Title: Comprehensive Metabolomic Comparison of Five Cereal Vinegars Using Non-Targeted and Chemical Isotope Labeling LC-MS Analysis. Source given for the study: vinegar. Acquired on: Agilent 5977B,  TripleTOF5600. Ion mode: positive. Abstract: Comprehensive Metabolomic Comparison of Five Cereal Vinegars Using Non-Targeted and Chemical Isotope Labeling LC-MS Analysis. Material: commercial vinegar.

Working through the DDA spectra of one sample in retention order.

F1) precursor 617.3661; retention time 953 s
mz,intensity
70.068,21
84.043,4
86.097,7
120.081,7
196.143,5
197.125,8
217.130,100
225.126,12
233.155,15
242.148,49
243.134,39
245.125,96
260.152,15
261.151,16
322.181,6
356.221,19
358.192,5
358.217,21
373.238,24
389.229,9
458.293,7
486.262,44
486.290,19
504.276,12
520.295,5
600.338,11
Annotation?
Likely formula C31H48N6O7 ([M+H]+, ion C31H49N6O7+). Class: Polypeptides. (p = 0.91).
Fragment ions: m/z 600.338 C31H46N5O7+ | m/z 520.295 C29H38N5O4+ | m/z 486.262 C26H36N3O6+ | m/z 322.181 C21H24NO2+ | m/z 260.152 C13H18N5O+ | m/z 245.125 C9H17N4O4+ | m/z 233.155 C15H21O2+ | m/z 217.130 C8H17N4O3+ | m/z 197.125 C5H17N4O4+ | m/z 120.081 C8H10N+ | m/z 86.097 C5H12N+

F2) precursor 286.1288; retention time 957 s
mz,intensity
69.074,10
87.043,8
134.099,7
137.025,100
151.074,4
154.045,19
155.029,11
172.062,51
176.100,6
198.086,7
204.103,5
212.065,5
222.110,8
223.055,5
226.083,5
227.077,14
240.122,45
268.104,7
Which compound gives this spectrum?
Likely formula C13H19NO6 ([M+H]+, ion C13H20NO6+). Class: Carboxylic acids and derivatives. (p = 0.91).
Fragment ions: m/z 240.122 C12H18NO4+ | m/z 204.103 C12H14NO2+ | m/z 172.062 C7H10NO4+ | m/z 151.074 C9H11O2+ | m/z 137.025 C7H5O3+ | m/z 87.043 C4H7O2+

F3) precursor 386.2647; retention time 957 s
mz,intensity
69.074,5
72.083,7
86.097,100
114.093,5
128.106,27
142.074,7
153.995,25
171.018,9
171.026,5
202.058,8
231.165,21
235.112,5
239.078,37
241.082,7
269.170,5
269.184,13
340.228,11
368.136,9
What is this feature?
Composition C19H36N3O5+; not identified further. (p = 0.92).
Fragment ions: m/z 128.106 C7H14NO+ | m/z 86.097 C5H12N+

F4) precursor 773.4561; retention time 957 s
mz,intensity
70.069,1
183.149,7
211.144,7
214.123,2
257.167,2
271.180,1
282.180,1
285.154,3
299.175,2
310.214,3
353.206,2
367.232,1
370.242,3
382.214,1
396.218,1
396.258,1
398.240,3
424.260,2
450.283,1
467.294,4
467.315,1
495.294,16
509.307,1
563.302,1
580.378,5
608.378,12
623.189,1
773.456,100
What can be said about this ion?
Likely formula C38H60N8O9 ([M+H]+, ion C38H61N8O9+). Class: Polypeptides. (p = 0.93).
Fragment ions: m/z 773.456 C38H61N8O9+ (precursor) | m/z 424.260 C25H34N3O3+ | m/z 382.214 C22H28N3O3+ | m/z 271.180 C17H23N2O+ | m/z 214.123 C14H16NO+ | m/z 211.144 C11H19N2O2+ | m/z 183.149 C10H19N2O+

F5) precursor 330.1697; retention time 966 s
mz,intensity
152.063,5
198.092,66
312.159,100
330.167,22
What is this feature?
Likely formula C19H23NO4 ([M+H]+, ion C19H24NO4+). (p = 0.93).
Fragment ions: m/z 330.167 C19H24NO4+ (precursor) | m/z 312.159 C19H22NO3+ | m/z 198.092 C13H12NO+

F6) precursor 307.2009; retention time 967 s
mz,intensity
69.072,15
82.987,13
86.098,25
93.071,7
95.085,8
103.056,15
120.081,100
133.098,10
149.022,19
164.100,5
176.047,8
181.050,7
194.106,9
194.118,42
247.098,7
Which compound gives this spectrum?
Likely formula C17H26N2O3 ([M+H]+, ion C17H27N2O3+). Class: Carboxylic acids and derivatives. (p = 0.93).
Structure candidates for C17H26N2O3 [M+H]+, most likely first: CCOC(=O)C(Cc1ccccc1)NC(=O)C(N)CC(C)C (0.07) | CCOC(=O)C(Cc1ccccc1)NC(=O)C(N)C(C)CC (in silico) (0.06) | not listed (0.87)
Fragment ions: m/z 194.118 C11H16NO2+ | m/z 133.098 C5H13N2O2+ | m/z 120.081 C8H10N+ | m/z 103.056 C8H7+ | m/z 95.085 C7H11+ | m/z 86.098 C5H12N+

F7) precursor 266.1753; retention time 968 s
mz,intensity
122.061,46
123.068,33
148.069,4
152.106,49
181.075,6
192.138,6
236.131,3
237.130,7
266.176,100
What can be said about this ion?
Composition C15H24NO3+; not identified further. (p = 0.99).
Fragment ions: m/z 266.176 C15H24NO3+ (precursor) | m/z 192.138 C12H18NO+ | m/z 152.106 C9H14NO+ | m/z 122.061 C7H8NO+

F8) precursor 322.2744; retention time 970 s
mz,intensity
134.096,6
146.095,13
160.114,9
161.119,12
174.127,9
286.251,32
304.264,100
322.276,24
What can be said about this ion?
Likely formula C20H35NO2 ([M+H]+, ion C20H36NO2+). (p = 0.99).
Fragment ions: m/z 322.276 C20H36NO2+ (precursor) | m/z 304.264 C20H34NO+ | m/z 286.251 C20H32N+ | m/z 174.127 C12H16N+ | m/z 134.096 C9H12N+

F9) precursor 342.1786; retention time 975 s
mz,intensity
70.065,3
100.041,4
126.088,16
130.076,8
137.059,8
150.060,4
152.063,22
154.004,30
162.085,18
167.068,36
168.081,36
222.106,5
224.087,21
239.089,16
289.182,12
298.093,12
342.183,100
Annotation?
Unassigned.

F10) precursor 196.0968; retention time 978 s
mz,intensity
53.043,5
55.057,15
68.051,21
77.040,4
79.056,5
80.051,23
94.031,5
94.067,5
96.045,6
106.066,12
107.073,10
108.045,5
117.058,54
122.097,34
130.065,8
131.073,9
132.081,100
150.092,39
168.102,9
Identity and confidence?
Likely formula C10H13NO3 ([M+H]+, ion C10H14NO3+). (p = 0.98).
Fragment ions: m/z 168.102 C9H14NO2+ | m/z 150.092 C9H12NO+ | m/z 132.081 C9H10N+ | m/z 130.065 C9H8N+ | m/z 122.097 C8H12N+ | m/z 108.045 C6H6NO+ | m/z 106.066 C7H8N+ | m/z 96.045 C5H6NO+

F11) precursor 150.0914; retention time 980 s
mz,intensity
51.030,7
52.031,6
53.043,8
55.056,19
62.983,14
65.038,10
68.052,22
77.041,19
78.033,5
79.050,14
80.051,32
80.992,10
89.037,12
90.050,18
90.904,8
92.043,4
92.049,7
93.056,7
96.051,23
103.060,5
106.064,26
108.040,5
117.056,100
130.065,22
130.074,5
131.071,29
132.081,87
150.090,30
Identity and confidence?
Composition C9H12NO+; not identified further. May be an in-source fragment. (p = 0.94).
Fragment ions: m/z 132.081 C9H10N+ | m/z 106.064 C7H8N+ | m/z 92.049 C6H6N+ | m/z 78.033 C5H4N+ | m/z 65.038 C5H5+ | m/z 55.056 C4H7+

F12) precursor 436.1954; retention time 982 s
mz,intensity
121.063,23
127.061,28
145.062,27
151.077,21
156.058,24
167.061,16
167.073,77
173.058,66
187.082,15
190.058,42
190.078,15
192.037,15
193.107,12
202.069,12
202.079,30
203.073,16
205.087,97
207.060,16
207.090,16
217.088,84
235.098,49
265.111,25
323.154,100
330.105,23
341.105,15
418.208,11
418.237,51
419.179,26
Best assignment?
Composition C22H30NO8+; not identified further. (p = 0.98).
Fragment ions: m/z 341.105 C19H17O6+ | m/z 205.087 C12H13O3+ | m/z 193.107 C8H17O5+ | m/z 151.077 C9H11O2+
